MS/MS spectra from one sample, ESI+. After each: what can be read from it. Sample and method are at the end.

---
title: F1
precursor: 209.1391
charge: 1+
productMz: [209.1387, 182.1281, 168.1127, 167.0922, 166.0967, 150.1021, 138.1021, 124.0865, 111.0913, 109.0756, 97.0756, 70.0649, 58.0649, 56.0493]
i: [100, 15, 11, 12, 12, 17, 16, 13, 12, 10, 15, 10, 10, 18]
annotation: ["C10H17N4O+ (precursor)", "C9H16N3O+", "C8H14N3O+", "C7H11N4O+", "C8H12N3O+", "C8H12N3+", "C7H12N3+", "C6H10N3+", "C6H11N2+", "C6H9N2+", "C5H9N2+", "C4H8N+", "C3H8N+", "C3H6N+"]
Annotation: Composition C10H17N4O+; not identified further. Another ion of the same compound would help confirm this. Eluted at 246 s.

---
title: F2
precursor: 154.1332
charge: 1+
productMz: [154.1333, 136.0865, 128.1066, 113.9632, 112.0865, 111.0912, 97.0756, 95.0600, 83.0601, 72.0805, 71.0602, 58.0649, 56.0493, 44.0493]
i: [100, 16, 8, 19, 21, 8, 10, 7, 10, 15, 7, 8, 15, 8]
annotation: ["C8H16N3+ (precursor)", null, null, null, "C5H10N3+", "C6H11N2+", "C5H9N2+", "C5H7N2+", "C4H7N2+", "C4H10N+", "C3H7N2+", "C3H8N+", "C3H6N+", "C2H6N+"]
Annotation: Composition C8H16N3+; not identified further. Eluted at 248 s.

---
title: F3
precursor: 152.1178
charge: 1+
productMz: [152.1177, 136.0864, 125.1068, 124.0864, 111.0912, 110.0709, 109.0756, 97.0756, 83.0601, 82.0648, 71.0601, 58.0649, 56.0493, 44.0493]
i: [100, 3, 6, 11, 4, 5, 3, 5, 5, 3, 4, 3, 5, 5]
annotation: ["C8H14N3+ (precursor)", "C7H10N3+", "C7H13N2+", "C6H10N3+", "C6H11N2+", "C5H8N3+", "C6H9N2+", "C5H9N2+", "C4H7N2+", "C5H8N+", "C3H7N2+", "C3H8N+", "C3H6N+", "C2H6N+"]
Annotation: Composition C8H14N3+; not identified further. Eluted at 245 s.

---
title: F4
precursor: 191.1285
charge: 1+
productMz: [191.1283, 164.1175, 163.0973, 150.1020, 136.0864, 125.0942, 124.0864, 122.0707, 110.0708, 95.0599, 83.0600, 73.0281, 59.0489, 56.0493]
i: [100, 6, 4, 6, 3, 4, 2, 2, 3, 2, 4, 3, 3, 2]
annotation: ["C10H15N4+ (precursor)", "C9H14N3+", "C8H11N4+", "C8H12N3+", "C7H10N3+", null, "C6H10N3+", "C6H8N3+", "C5H8N3+", "C5H7N2+", "C4H7N2+", null, null, "C3H6N+"]
Annotation: Tentative composition C10H15N4+. Eluted at 246 s.

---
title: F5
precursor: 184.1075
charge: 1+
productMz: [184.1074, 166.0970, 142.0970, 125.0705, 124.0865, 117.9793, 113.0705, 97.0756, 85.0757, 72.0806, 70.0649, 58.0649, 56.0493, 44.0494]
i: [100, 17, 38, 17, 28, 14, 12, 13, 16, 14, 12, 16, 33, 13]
annotation: ["C8H14N3O2+ (precursor)", "C8H12N3O+", "C6H12N3O+", "C6H9N2O+", "C6H10N3+", null, "C5H9N2O+", "C5H9N2+", "C4H9N2+", "C4H10N+", "C4H8N+", "C3H8N+", "C3H6N+", "C2H6N+"]
Annotation: Composition C8H14N3O2+; not identified further. Eluted at 246 s.

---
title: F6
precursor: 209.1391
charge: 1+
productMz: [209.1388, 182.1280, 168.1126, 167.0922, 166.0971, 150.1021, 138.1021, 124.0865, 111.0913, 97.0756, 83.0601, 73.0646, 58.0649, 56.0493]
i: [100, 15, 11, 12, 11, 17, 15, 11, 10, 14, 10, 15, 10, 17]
annotation: ["C10H17N4O+ (precursor)", "C9H16N3O+", "C8H14N3O+", "C7H11N4O+", "C8H12N3O+", "C8H12N3+", "C7H12N3+", "C6H10N3+", "C6H11N2+", "C5H9N2+", "C4H7N2+", "C4H9O+", "C3H8N+", "C3H6N+"]
Annotation: Tentative composition C10H17N4O+. Another ion of the same compound would help confirm this. Eluted at 247 s.

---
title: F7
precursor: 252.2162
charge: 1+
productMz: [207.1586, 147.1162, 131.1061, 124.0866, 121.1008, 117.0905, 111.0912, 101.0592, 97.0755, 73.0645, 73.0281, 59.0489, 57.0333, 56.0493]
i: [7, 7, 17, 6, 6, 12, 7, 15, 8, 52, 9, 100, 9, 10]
annotation: ["C10H23O4+", null, "C7H15O2+", null, "C9H13+", "C6H13O2+", null, "C5H9O2+", null, "C4H9O+", "C3H5O2+", "C3H7O+", "C3H5O+", null]
Annotation: C12H30NO4+; most likely C12H26O4 as [M+NH4]+. No structure assigned. Likely class: Organooxygen compounds. Eluted at 251 s.

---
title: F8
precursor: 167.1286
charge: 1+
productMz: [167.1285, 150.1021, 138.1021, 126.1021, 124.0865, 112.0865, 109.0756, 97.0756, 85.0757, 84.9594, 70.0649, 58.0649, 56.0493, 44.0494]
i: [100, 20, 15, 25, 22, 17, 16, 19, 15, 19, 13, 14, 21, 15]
annotation: ["C8H15N4+ (precursor)", "C8H12N3+", "C7H12N3+", "C6H12N3+", "C6H10N3+", "C5H10N3+", "C6H9N2+", "C5H9N2+", "C4H9N2+", null, "C4H8N+", "C3H8N+", "C3H6N+", "C2H6N+"]
Annotation: Tentative composition C8H15N4+. Eluted at 249 s.

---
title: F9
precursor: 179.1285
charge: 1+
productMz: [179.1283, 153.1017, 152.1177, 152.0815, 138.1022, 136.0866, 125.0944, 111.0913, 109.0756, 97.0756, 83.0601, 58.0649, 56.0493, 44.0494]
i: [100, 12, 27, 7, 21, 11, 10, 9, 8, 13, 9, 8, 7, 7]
annotation: ["C9H15N4+ (precursor)", null, "C8H14N3+", null, "C7H12N3+", "C7H10N3+", null, "C6H11N2+", "C6H9N2+", "C5H9N2+", "C4H7N2+", "C3H8N+", "C3H6N+", "C2H6N+"]
Annotation: Tentative composition C9H15N4+. Eluted at 244 s.

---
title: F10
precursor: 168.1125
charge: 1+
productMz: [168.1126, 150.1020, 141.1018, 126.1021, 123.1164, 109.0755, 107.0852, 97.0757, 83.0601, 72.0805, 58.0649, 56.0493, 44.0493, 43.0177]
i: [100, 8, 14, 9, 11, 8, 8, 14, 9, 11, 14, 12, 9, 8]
annotation: ["C8H14N3O+ (precursor)", "C8H12N3+", "C7H13N2O+", "C6H12N3+", null, "C6H9N2+", null, "C5H9N2+", "C4H7N2+", "C4H10N+", "C3H8N+", "C3H6N+", "C2H6N+", "C2H3O+"]
Annotation: Composition C8H14N3O+; not identified further. Eluted at 244 s.

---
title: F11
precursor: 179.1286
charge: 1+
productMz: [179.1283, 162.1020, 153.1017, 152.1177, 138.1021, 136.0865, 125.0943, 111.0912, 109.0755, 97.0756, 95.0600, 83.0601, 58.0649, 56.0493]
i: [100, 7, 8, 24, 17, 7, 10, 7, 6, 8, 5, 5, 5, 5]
annotation: ["C9H15N4+ (precursor)", "C9H12N3+", null, "C8H14N3+", "C7H12N3+", "C7H10N3+", null, "C6H11N2+", "C6H9N2+", "C5H9N2+", "C5H7N2+", "C4H7N2+", "C3H8N+", "C3H6N+"]
Annotation: Tentative composition C9H15N4+. Eluted at 245 s.

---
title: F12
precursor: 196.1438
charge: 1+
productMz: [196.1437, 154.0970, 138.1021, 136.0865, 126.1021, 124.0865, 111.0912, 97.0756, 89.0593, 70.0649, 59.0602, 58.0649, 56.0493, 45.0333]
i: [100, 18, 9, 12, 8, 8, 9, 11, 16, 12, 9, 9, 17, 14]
annotation: ["C10H18N3O+ (precursor)", "C7H12N3O+", "C7H12N3+", "C7H10N3+", "C6H12N3+", "C6H10N3+", "C6H11N2+", "C5H9N2+", null, "C4H8N+", "C2H7N2+", "C3H8N+", "C3H6N+", "C2H5O+"]
Annotation: Composition C10H18N3O+; not identified further. Another ion of the same compound would help confirm this. Eluted at 247 s.

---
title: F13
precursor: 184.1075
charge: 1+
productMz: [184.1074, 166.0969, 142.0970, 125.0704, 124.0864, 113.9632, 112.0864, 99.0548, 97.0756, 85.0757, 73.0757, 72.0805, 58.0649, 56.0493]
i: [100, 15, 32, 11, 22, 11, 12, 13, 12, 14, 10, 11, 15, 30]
annotation: ["C8H14N3O2+ (precursor)", "C8H12N3O+", "C6H12N3O+", "C6H9N2O+", "C6H10N3+", null, "C5H10N3+", "C4H7N2O+", "C5H9N2+", "C4H9N2+", "C3H9N2+", "C4H10N+", "C3H8N+", "C3H6N+"]
Annotation: Composition C8H14N3O2+; not identified further. Eluted at 247 s.

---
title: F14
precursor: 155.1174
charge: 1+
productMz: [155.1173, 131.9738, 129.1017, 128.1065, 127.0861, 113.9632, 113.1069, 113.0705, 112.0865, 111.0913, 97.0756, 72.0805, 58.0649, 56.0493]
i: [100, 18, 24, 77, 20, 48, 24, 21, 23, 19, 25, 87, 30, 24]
annotation: ["C8H15N2O+ (precursor)", null, "C6H13N2O+", "C7H14NO+", "C6H11N2O+", null, "C6H13N2+", "C5H9N2O+", null, "C6H11N2+", "C5H9N2+", "C4H10N+", "C3H8N+", "C3H6N+"]
Annotation: Composition C8H15N2O+; not identified further. Eluted at 244 s.

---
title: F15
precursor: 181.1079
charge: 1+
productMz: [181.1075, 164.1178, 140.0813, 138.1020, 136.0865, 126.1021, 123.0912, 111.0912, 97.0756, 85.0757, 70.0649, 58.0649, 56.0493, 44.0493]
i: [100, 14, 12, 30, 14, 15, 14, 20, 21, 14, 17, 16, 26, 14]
annotation: ["C8H13N4O+ (precursor)", null, "C6H10N3O+", "C7H12N3+", "C7H10N3+", "C6H12N3+", "C7H11N2+", "C6H11N2+", "C5H9N2+", "C4H9N2+", "C4H8N+", "C3H8N+", "C3H6N+", "C2H6N+"]
Annotation: Tentative composition C8H13N4O+. Eluted at 249 s.

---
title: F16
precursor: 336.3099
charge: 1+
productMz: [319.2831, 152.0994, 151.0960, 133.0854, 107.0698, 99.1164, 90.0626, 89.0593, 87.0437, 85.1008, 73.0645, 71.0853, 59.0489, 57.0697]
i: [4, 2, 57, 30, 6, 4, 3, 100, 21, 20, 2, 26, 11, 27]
annotation: ["C18H39O4+", null, "C6H15O4+", null, "C4H11O3+", null, null, null, "C4H7O2+", "C6H13+", null, "C5H11+", "C3H7O+", "C4H9+"]
Annotation: Triethylene Glycol Monododecyl Ether, CCCCCCCCCCCCOCCOCCOCCO or a close isomer (C18H38O4, [M+NH4]+). Likely class: Organooxygen compounds. Eluted at 252 s.
Structure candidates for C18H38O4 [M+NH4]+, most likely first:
Triethylene Glycol Monododecyl Ether, CCCCCCCCCCCCOCCOCCOCCO: 0.35
2-[2-[2-(10-methylundecoxy)ethoxy]ethoxy]ethanol, CC(C)CCCCCCCCCOCCOCCOCCO: 0.06
2-[2-[2-(3-methylundecoxy)ethoxy]ethoxy]ethanol, CCCCCCCCC(C)CCOCCOCCOCCO: 0.05
2-[2-[2-(9-methylundecoxy)ethoxy]ethoxy]ethanol, CCC(C)CCCCCCCCOCCOCCOCCO: 0.04
2-[2-[2-(5-methylundecoxy)ethoxy]ethoxy]ethanol, CCCCCCC(C)CCCCOCCOCCOCCO: 0.03
not listed: 0.47

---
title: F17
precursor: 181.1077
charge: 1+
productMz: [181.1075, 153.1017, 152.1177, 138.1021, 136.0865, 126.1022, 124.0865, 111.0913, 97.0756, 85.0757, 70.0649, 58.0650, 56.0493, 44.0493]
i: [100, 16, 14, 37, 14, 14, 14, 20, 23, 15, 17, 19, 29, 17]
annotation: ["C8H13N4O+ (precursor)", null, null, "C7H12N3+", "C7H10N3+", "C6H12N3+", "C6H10N3+", "C6H11N2+", "C5H9N2+", "C4H9N2+", "C4H8N+", "C3H8N+", "C3H6N+", "C2H6N+"]
Annotation: Tentative composition C8H13N4O+. Eluted at 248 s.

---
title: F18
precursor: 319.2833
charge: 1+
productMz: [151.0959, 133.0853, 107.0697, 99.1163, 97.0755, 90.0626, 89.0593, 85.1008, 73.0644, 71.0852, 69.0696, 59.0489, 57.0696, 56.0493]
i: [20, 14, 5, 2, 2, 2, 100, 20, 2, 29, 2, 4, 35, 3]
annotation: ["C6H15O4+", null, "C4H11O3+", "C7H15+", null, null, null, "C6H13+", "C4H9O+", "C5H11+", null, null, "C4H9+", null]
Annotation: [M+H]+ of Triethylene Glycol Monododecyl Ether (C18H38O4); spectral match. C(CCCCCCCC)CCCOCCOCCOCCO Branching and double-bond position are not determined by this spectrum. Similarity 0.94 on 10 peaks. Eluted at 251 s.

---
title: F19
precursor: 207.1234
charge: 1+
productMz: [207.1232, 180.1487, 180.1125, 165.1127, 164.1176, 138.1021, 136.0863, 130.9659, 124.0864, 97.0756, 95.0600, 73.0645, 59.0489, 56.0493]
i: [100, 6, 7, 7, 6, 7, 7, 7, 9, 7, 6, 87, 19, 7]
annotation: ["C10H15N4O+ (precursor)", null, "C9H14N3O+", "C8H13N4+", "C9H14N3+", "C7H12N3+", "C7H10N3+", null, "C6H10N3+", "C5H9N2+", "C5H7N2+", "C4H9O+", "C3H7O+", "C3H6N+"]
Annotation: Tentative composition C10H15N4O+. Eluted at 245 s.

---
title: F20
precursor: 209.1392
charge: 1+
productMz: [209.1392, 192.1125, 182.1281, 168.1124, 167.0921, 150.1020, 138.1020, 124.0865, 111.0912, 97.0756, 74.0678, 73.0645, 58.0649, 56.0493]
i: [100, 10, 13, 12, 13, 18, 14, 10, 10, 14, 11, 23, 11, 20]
annotation: ["C10H17N4O+ (precursor)", "C10H14N3O+", "C9H16N3O+", "C8H14N3O+", "C7H11N4O+", "C8H12N3+", "C7H12N3+", "C6H10N3+", "C6H11N2+", "C5H9N2+", null, "C4H9O+", "C3H8N+", "C3H6N+"]
Annotation: Tentative composition C10H17N4O+. Another ion of the same compound would help confirm this. Eluted at 249 s.

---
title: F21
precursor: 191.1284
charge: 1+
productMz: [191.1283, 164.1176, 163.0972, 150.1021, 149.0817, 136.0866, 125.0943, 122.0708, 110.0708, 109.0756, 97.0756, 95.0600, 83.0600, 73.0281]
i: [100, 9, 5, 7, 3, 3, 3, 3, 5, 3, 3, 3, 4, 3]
annotation: ["C10H15N4+ (precursor)", "C9H14N3+", "C8H11N4+", "C8H12N3+", "C7H9N4+", "C7H10N3+", null, "C6H8N3+", "C5H8N3+", "C6H9N2+", "C5H9N2+", "C5H7N2+", "C4H7N2+", null]
Annotation: Tentative composition C10H15N4+. Eluted at 245 s.

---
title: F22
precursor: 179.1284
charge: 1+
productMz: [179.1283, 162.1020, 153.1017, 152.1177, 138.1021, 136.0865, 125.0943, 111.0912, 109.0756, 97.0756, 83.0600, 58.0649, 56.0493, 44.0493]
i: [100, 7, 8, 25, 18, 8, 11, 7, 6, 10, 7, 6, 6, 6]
annotation: ["C9H15N4+ (precursor)", "C9H12N3+", null, "C8H14N3+", "C7H12N3+", "C7H10N3+", null, "C6H11N2+", "C6H9N2+", "C5H9N2+", "C4H7N2+", "C3H8N+", "C3H6N+", "C2H6N+"]
Annotation: Tentative composition C9H15N4+. Eluted at 245 s.

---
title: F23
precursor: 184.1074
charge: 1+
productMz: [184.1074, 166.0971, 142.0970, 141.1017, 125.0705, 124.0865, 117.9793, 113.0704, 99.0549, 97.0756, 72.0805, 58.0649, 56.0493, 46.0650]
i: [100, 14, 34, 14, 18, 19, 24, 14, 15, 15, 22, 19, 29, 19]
annotation: ["C8H14N3O2+ (precursor)", "C8H12N3O+", "C6H12N3O+", "C7H13N2O+", "C6H9N2O+", "C6H10N3+", null, "C5H9N2O+", "C4H7N2O+", "C5H9N2+", "C4H10N+", "C3H8N+", "C3H6N+", "C2H8N+"]
Annotation: Composition C8H14N3O2+; not identified further. Eluted at 243 s.

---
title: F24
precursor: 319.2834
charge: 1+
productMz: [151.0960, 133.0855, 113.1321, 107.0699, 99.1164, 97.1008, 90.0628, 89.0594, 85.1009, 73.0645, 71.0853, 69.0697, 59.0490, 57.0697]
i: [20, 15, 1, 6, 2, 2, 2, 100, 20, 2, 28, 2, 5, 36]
annotation: ["C6H15O4+", null, null, "C4H11O3+", "C7H15+", "C7H13+", null, null, "C6H13+", "C4H9O+", "C5H11+", null, null, "C4H9+"]
Annotation: [M+H]+ of Triethylene Glycol Monododecyl Ether (C18H38O4); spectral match. CCCCCCCCCCCCOCCOCCOCCO Chain, branch and double-bond positions are not determined. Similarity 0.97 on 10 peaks. Eluted at 252 s.

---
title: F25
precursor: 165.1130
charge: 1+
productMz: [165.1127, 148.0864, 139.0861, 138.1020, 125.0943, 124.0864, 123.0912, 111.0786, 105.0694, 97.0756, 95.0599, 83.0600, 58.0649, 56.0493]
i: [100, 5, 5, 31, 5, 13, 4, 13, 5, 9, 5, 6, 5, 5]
annotation: ["C8H13N4+ (precursor)", "C8H10N3+", null, "C7H12N3+", null, "C6H10N3+", "C7H11N2+", null, null, "C5H9N2+", "C5H7N2+", "C4H7N2+", "C3H8N+", "C3H6N+"]
Annotation: Composition C8H13N4+; not identified further. Eluted at 245 s.

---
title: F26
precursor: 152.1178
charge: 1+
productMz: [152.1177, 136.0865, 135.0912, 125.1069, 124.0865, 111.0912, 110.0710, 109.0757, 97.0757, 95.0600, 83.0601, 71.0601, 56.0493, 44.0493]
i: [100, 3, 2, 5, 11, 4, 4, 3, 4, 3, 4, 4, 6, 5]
annotation: ["C8H14N3+ (precursor)", "C7H10N3+", "C8H11N2+", "C7H13N2+", "C6H10N3+", "C6H11N2+", "C5H8N3+", "C6H9N2+", "C5H9N2+", "C5H7N2+", "C4H7N2+", "C3H7N2+", "C3H6N+", "C2H6N+"]
Annotation: Composition C8H14N3+; not identified further. Eluted at 247 s.

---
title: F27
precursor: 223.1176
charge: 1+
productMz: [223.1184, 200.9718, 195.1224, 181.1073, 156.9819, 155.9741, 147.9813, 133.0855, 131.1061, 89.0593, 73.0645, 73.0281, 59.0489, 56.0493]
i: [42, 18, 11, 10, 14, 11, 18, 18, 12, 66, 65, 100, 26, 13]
annotation: ["C9H19O6+ (precursor)", null, "C8H19O5+", "C7H17O5+", null, null, null, "C6H13O3+", "C7H15O2+", "C4H9O2+", "C4H9O+", "C3H5O2+", "C3H7O+", null]
Annotation: C9H19O6+; most likely C9H18O6 as [M+H]+. No structure assigned. Eluted at 252 s.
Structure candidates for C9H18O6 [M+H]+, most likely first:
2-[2-[2-(2-hydroxyethoxy)ethoxy]ethoxy]ethyl formate, O=COCCOCCOCCOCCO: 0.50
not listed: 0.50

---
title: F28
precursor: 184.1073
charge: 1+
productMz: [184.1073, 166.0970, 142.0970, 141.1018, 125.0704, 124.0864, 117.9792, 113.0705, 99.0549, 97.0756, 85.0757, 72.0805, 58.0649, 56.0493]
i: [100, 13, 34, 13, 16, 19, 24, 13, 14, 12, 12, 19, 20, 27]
annotation: ["C8H14N3O2+ (precursor)", "C8H12N3O+", "C6H12N3O+", "C7H13N2O+", "C6H9N2O+", "C6H10N3+", null, "C5H9N2O+", "C4H7N2O+", "C5H9N2+", "C4H9N2+", "C4H10N+", "C3H8N+", "C3H6N+"]
Annotation: Composition C8H14N3O2+; not identified further. Eluted at 245 s.

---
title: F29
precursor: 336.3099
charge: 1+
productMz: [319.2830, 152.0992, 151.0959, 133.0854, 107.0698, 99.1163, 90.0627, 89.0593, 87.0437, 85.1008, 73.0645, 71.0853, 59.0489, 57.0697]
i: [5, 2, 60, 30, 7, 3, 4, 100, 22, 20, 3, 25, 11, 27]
annotation: ["C18H39O4+", null, "C6H15O4+", null, "C4H11O3+", null, null, null, "C4H7O2+", "C6H13+", null, "C5H11+", "C3H7O+", "C4H9+"]
Annotation: Triethylene Glycol Monododecyl Ether, CCCCCCCCCCCCOCCOCCOCCO or a close isomer (C18H38O4, [M+NH4]+). Likely class: Organooxygen compounds. Eluted at 251 s.
Structure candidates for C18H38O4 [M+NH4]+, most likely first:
Triethylene Glycol Monododecyl Ether, CCCCCCCCCCCCOCCOCCOCCO: 0.35
2-[2-[2-(10-methylundecoxy)ethoxy]ethoxy]ethanol, CC(C)CCCCCCCCCOCCOCCOCCO: 0.06
2-[2-[2-(3-methylundecoxy)ethoxy]ethoxy]ethanol, CCCCCCCCC(C)CCOCCOCCOCCO: 0.05
2-[2-[2-(9-methylundecoxy)ethoxy]ethoxy]ethanol, CCC(C)CCCCCCCCOCCOCCOCCO: 0.04
2-[2-[2-(5-methylundecoxy)ethoxy]ethoxy]ethanol, CCCCCCC(C)CCCCOCCOCCOCCO: 0.03
not listed: 0.47

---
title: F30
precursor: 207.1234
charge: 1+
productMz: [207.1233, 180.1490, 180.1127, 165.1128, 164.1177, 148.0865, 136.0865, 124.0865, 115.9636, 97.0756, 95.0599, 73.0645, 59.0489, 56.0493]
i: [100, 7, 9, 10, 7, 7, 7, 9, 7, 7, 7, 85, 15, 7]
annotation: ["C10H15N4O+ (precursor)", null, "C9H14N3O+", "C8H13N4+", "C9H14N3+", "C8H10N3+", "C7H10N3+", "C6H10N3+", null, "C5H9N2+", "C5H7N2+", "C4H9O+", "C3H7O+", "C3H6N+"]
Annotation: Tentative composition C10H15N4O+. Eluted at 244 s.

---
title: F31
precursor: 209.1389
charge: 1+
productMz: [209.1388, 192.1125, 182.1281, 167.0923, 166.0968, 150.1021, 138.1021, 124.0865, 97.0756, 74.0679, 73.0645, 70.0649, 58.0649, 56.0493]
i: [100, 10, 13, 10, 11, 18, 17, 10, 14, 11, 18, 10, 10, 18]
annotation: ["C10H17N4O+ (precursor)", "C10H14N3O+", "C9H16N3O+", "C7H11N4O+", "C8H12N3O+", "C8H12N3+", "C7H12N3+", "C6H10N3+", "C5H9N2+", null, "C4H9O+", "C4H8N+", "C3H8N+", "C3H6N+"]
Annotation: Composition C10H17N4O+; not identified further. Another ion of the same compound would help confirm this. Eluted at 248 s.

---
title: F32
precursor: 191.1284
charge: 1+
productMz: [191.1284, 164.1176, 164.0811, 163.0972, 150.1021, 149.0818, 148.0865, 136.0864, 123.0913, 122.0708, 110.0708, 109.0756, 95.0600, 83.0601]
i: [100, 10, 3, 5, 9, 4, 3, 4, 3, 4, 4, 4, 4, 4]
annotation: ["C10H15N4+ (precursor)", "C9H14N3+", null, "C8H11N4+", "C8H12N3+", "C7H9N4+", "C8H10N3+", "C7H10N3+", "C7H11N2+", "C6H8N3+", "C5H8N3+", "C6H9N2+", "C5H7N2+", "C4H7N2+"]
Annotation: Tentative composition C10H15N4+. Eluted at 244 s.

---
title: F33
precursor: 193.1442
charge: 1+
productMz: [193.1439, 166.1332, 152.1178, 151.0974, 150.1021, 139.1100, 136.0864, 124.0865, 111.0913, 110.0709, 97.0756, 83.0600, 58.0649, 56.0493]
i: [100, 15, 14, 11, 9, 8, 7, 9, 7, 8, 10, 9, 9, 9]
annotation: ["C10H17N4+ (precursor)", "C9H16N3+", "C8H14N3+", "C7H11N4+", "C8H12N3+", null, "C7H10N3+", "C6H10N3+", "C6H11N2+", "C5H8N3+", "C5H9N2+", "C4H7N2+", "C3H8N+", "C3H6N+"]
Annotation: Tentative composition C10H17N4+. Eluted at 247 s.

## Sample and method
Source: Archangium primigenium
Mass spectrometer: Orbitrap Fusion
This injection: method: Orbitrap Fusion
Study: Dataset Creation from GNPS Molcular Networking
Keywords: Archangium
